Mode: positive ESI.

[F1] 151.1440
strong (>30%): 76.076 [C3H10NO+]
medium (5-30%): 56.050 [C3H6N+] 61.011 104.053 133.032
weak (<5%): 102.055
Call: Composition C6H19N2O2+; not identified further. tR 19 s.

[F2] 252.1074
strong (>30%): 86.060 [C4H8NO+] 90.055 [C3H8NO2+] 97.028 [C5H5O2+] 132.066 [C5H10NO3+] 194.022 216.087 [C9H14NO5+] 234.097 [C9H16NO6+]
medium (5-30%): 56.050 [C3H6N+] 58.066 [C3H8N+] 69.034 [C4H5O+] 74.060 [C3H8NO+] 82.945 85.028 [C4H5O2+] 102.055 [C4H8NO2+] 110.060 [C6H8NO+] 112.039 [C5H6NO2+] 116.071 [C5H10NO2+] 120.966 122.060 [C7H8NO+] 127.039 [C6H7O3+] 135.003 143.058 149.014 151.977 152.071 [C8H10NO2+] 165.009 168.066 [C8H10NO3+] 170.081 [C8H12NO3+] 177.992 178.041 188.092 [C8H14NO4+] 208.088 252.107 [precursor]
weak (<5%): 133.966 140.070 179.971
Call: Likely formula C9H17NO7 ([M+H]+, ion C9H18NO7+). tR 20 s.
Ranked candidates for C9H17NO7 [M+H]+: CC(NC(C=O)C(O)C(O)C(O)CO)C(=O)O 33% | N-(1-deoxy-fructopyranos-1-yl)-alanine betaine, CC(NCC1(O)OCC(O)C(O)C1O)C(=O)O 14% | N-(1-Deoxy-1-fructosyl)alanine, CC(NCC1(O)OC(CO)C(O)C1O)C(=O)O 11% | none of these 42%

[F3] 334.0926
strong (>30%): 143.031 [C4H8NaO4+] 214.051 [C7H13NNaO3S+]
medium (5-30%): 290.103 [C10H21NNaO5S+] 334.093 [precursor]
weak (<5%): 203.052 [C6H12NaO6+] 215.054
Call: Likely formula C11H21NO7S ([M+Na]+, ion C11H21NNaO7S+). Class: Carboxylic acids and derivatives. tR 22 s.
Ranked candidates for C11H21NO7S [M+Na]+: CSCCC(NC(C=O)C(O)C(O)C(O)CO)C(=O)O (in silico) 12% | none of these 88%

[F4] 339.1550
strong (>30%): 160.076 [C10H10NO+]
medium (5-30%): 161.079 172.076 [C11H10NO+] 174.076 [C7H12NO4+] 176.066 201.102 [C12H13N2O+] 218.076 292.117 [C15H18NO5+] 304.117 [C16H18NO5+] 321.144 [C16H21N2O5+] 339.155 [precursor]
Call: Likely formula C16H22N2O6 ([M+H]+, ion C16H23N2O6+). tR 25 s.
Ranked candidates for C16H22N2O6 [M+H]+: Oc1ccc2[nH]cc(CCNCC3(O)OCC(O)C(O)C3O)c2c1 11% | OCC1OC(O)C(NCCc2c[nH]c3ccc(O)cc23)C(O)C1O (in silico) 4% | OCC1OC(NCCc2c[nH]c3ccc(O)cc23)C(O)C(O)C1O (in silico) 4% | none of these 81%

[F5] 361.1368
strong (>30%): 241.095 [C12H14N2NaO2+]
medium (5-30%): 143.032 [C4H8NaO4+] 199.084 [C10H12N2NaO+] 242.099 361.137 [precursor]
Call: Likely formula C16H22N2O6 ([M+Na]+, ion C16H22N2NaO6+). tR 26 s.
Ranked candidates for C16H22N2O6 [M+Na]+: O=CC(NCCc1c[nH]c2ccc(O)cc12)C(O)C(O)C(O)CO (in silico) 14% | OCC1OC(NCCc2c[nH]c3ccc(O)cc23)C(O)C(O)C1O (in silico) 3% | none of these 83%

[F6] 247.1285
strong (>30%): 72.081 [C4H10N+] 84.044 [C4H6NO+] 118.086 [C5H12NO2+]
medium (5-30%): 130.050 [C5H8NO3+] 184.097 [C9H14NO3+] 230.102 [C10H16NO5+] 247.129 [precursor]
weak (<5%): 156.102 [C8H14NO2+]
Call: Composition C10H19N2O5+; not identified further. Class: Carboxylic acids and derivatives. May be an in-source fragment. tR 28 s.

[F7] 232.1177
strong (>30%): 56.050 [C3H6N+] 84.081 [C5H10N+] 102.055 [C4H8NO2+] 126.091 [C7H12NO+] 142.086 [C7H12NO2+] 186.112 [C9H16NO3+]
medium (5-30%): 57.070 [C4H9+] 74.060 [C3H8NO+] 84.045 [C4H6NO+] 114.066 114.091 [C6H12NO+] 127.095 140.107 [C8H14NO+] 188.092 [C8H14NO4+] 189.123 232.118 [precursor]
weak (<5%): 96.005 187.116 208.958
Call: Likely formula C10H17NO5 ([M+H]+, ion C10H18NO5+). Class: Carboxylic acids and derivatives. tR 29 s.

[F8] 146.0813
strong (>30%): 71.049 [C4H7O+] 76.040 [C2H6NO2+] 84.044 [C4H6NO+] 84.081 [C5H10N+] 122.019 130.050 [C5H8NO3+]
medium (5-30%): 72.081 [C4H10N+] 84.960 86.097 99.044 [C5H7O2+] 100.076 [C5H10NO+] 124.015 128.071 [C6H10NO2+] 130.086 146.081 [precursor]
weak (<5%): 81.034 [C5H5O+] 85.028 [C4H5O2+] 87.044 [C4H7O2+] 97.008 101.071 112.112
Call: Likely formula C6H11NO3 ([M+H]+, ion C6H12NO3+). Class: Carboxylic acids and derivatives. tR 31 s.

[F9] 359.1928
strong (>30%): 86.060 [C4H8NO+] 140.068 189.087 [C7H13N2O4+]
medium (5-30%): 86.097 [C5H12N+] 143.117 [C7H15N2O+]
weak (<5%): 190.091 207.065
Call: Likely formula C15H26N4O6 ([M+H]+, ion C15H27N4O6+). Class: Carboxylic acids and derivatives. tR 34 s.
Ranked candidates for C15H26N4O6 [M+H]+: CC(C)CC(NC(=O)CN)C(=O)N1CC(O)CC1C(=O)NCC(=O)O (in silico) 10% | CCC(C)C(NC(=O)CN)C(=O)N1CC(O)CC1C(=O)NCC(=O)O (in silico) 4% | none of these 86%

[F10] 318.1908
strong (>30%): 115.075 [C6H11O2+] 227.089 276.075 318.191 [precursor]
medium (5-30%): 60.081 [C3H10N+] 69.070 [C5H9+] 71.050 [C4H7O+] 85.029 [C4H5O2+] 86.097 [C5H12N+] 97.065 [C6H9O+] 154.098 157.086 [C8H13O3+] 199.779 204.934 218.070 222.943 258.065 276.954 294.965
weak (<5%): 66.927 114.111 129.102
Call: Level 3: CAR 8:1;O2 | C15H27NO6 | [M+H]+. tR 34 s.

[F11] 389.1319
strong (>30%): 269.089 [C13H14N2NaO3+] 389.131 [precursor]
medium (5-30%): 138.017 [C4H5NNaO3+] 143.032 [C4H8NaO4+] 178.063 [C11H9NNa+] 196.073 [C11H11NNaO+] 270.092 345.142 [C16H22N2NaO5+]
Call: Likely formula C17H22N2O7 ([M+Na]+, ion C17H22N2NaO7+). tR 35 s.
Ranked candidates for C17H22N2O7 [M+Na]+: O=C(O)C1Cc2c([nH]c3ccccc23)C(C(O)C(O)C(O)C(O)CO)N1 22% | O=CC(NC(Cc1c[nH]c2ccccc12)C(=O)O)C(O)C(O)C(O)CO (in silico) 14% | Tryptophan 2-C-mannoside, NC(Cc1c(C2OC(CO)C(O)C(O)C2O)[nH]c2ccccc12)C(=O)O 7% | none of these 57%

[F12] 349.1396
strong (>30%): 130.065 [C9H8N+] 144.081 [C10H10N+] 146.060 [C9H8NO+] 156.081 [C11H10N+] 188.071 [C11H10NO2+] 202.087 [C12H12NO2+] 229.097 [C13H13N2O2+] 258.112 [C15H16NO3+] 332.112 [C17H18NO6+] 349.140 [precursor]
medium (5-30%): 85.028 [C4H5O2+] 103.039 [C4H7O3+] 131.034 [C5H7O4+] 132.081 [C9H10N+] 168.082 [C12H10N+] 170.060 [C11H8NO+] 183.092 [C12H11N2+] 198.091 [C13H12NO+] 218.066 [C8H12NO6+] 229.119 [C10H17N2O4+] 230.081 [C13H12NO3+] 232.154 240.102 [C15H14NO2+] 247.108 [C13H15N2O3+] 271.107 [C15H15N2O3+] 276.123 [C15H18NO4+] 296.090 331.128 [C17H19N2O5+]
weak (<5%): 186.091 [C12H12NO+] 212.071 [C13H10NO2+] 303.134 [C16H19N2O4+]
Call: Likely formula C17H20N2O6 ([M+H]+, ion C17H21N2O6+). tR 43 s.

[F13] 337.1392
strong (>30%): 162.055 [C9H8NO2+] 188.071 [C11H10NO2+] 229.098 [C13H13N2O2+]
medium (5-30%): 130.065 [C9H8N+] 132.081 [C9H10N+] 142.051 [C6H8NO3+] 144.081 [C10H10N+] 146.060 [C9H8NO+] 156.081 [C11H10N+] 157.076 [C10H9N2+] 168.081 [C12H10N+] 188.055 [C7H10NO5+] 210.092 [C14H12NO+] 228.103 246.113 [C14H16NO3+] 247.088 301.120 302.101 [C16H16NO5+] 319.128 [C16H19N2O5+]
weak (<5%): 202.086 [C12H12NO2+] 337.139 [precursor]
Call: Likely formula C16H20N2O6 ([M+H]+, ion C16H21N2O6+). tR 53 s.

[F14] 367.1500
strong (>30%): 188.071 [C11H10NO2+]
medium (5-30%): 85.028 [C4H5O2+] 130.065 [C9H8N+] 132.081 [C9H10N+] 144.081 [C10H10N+] 146.060 [C9H8NO+] 156.081 [C11H10N+] 168.081 [C12H10N+] 170.060 [C11H8NO+] 184.076 [C12H10NO+] 189.074 202.086 [C12H12NO2+] 205.097 229.097 [C13H13N2O2+] 230.081 [C13H12NO3+] 247.108 258.112 [C15H16NO3+] 276.123 [C15H18NO4+] 332.112 [C17H18NO6+] 367.151 [precursor]
weak (<5%): 349.140
Call: Level 3: C17H22N2O7 | [M+H]+ | 1-beta-D-Glucopyranosyl-L-tryptophan or isomer | NC(Cc1cn(C2OC(CO)C(O)C(O)C2O)c2ccccc12)C(=O)O. Compound class: Nucleoside and nucleotide analogues. tR 62 s.

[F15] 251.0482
strong (>30%): 88.039 [C3H6NO2+] 120.044 [C7H6NO+] 147.055 [C8H7N2O+] 232.928 251.048 [precursor]
medium (5-30%): 84.960 164.016 [C8H6NOS+] 174.055 [C10H8NO2+] 176.938 178.031 200.918 203.939 204.933 205.043 [C10H9N2OS+] 210.950 218.929 228.914
weak (<5%): 74.942 112.937 120.024
Call: Likely formula C11H10N2O3S ([M+H]+, ion C11H11N2O3S+). tR 95 s.
Ranked candidates for C11H10N2O3S [M+H]+: O=C(O)C1CSC2(N1)C(=O)Nc1ccccc12 11% | O=C(O)C1CSC2Nc3ccccc3C(=O)N21 (in silico) 7% | O=C(O)C1CSC(c2nc3ccccc3o2)N1 (in silico) 6% | none of these 76%

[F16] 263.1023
strong (>30%): 116.071 [C5H10NO2+] 120.081 [C8H10N+] 157.076 [C10H9N2+] 175.086 [C10H11N2O+]
medium (5-30%): 70.065 [C4H8N+] 130.065 [C9H8N+] 158.060 [C10H8NO+] 203.081 [C11H11N2O2+] 221.092 [C11H13N2O3+] 245.091 [C13H13N2O3+]
weak (<5%): 217.097 [C12H13N2O2+] 240.909
Call: Composition C13H15N2O4+; not identified further. tR 123 s.
Ranked candidates for C13H14N2O4 [M+H]+: CC(=O)N1C(C(=O)O)CC2(O)c3ccccc3NC12 16% | none of these 84%

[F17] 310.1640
strong (>30%): 85.028 [C4H5O2+] 310.163 [precursor]
medium (5-30%): 60.081 [C3H10N+] 121.065 [C8H9O+] 251.091 [C13H15O5+]
weak (<5%): 180.027
Call: Composition C16H24NO5+; not identified further. Class: Fatty Acyls. tR 128 s.

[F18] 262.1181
strong (>30%): 116.070 [C5H10NO2+] 120.081 [C8H10N+] 157.076 [C10H9N2+] 175.087 [C10H11N2O+] 216.113 [C12H14N3O+] 262.118 [precursor]
medium (5-30%): 70.065 [C4H8N+] 84.960 87.055 [C3H7N2O+] 90.977 91.055 [C7H7+] 103.054 [C8H7+] 113.059 130.065 [C9H8N+] 131.049 [C9H7O+] 158.060 [C10H8NO+] 173.107 [C11H13N2+] 203.081 [C11H11N2O2+] 217.116 219.113 [C12H15N2O2+] 221.092 [C11H13N2O3+]
weak (<5%): 245.092 [C13H13N2O3+]
Call: Likely formula C13H15N3O3 ([M+H]+, ion C13H16N3O3+). Class: Carboxylic acids and derivatives. tR 129 s.
Ranked candidates for C13H15N3O3 [M+H]+: N#CCC(N)C(=O)NC(Cc1ccccc1)C(=O)O (in silico) 16% | none of these 84%
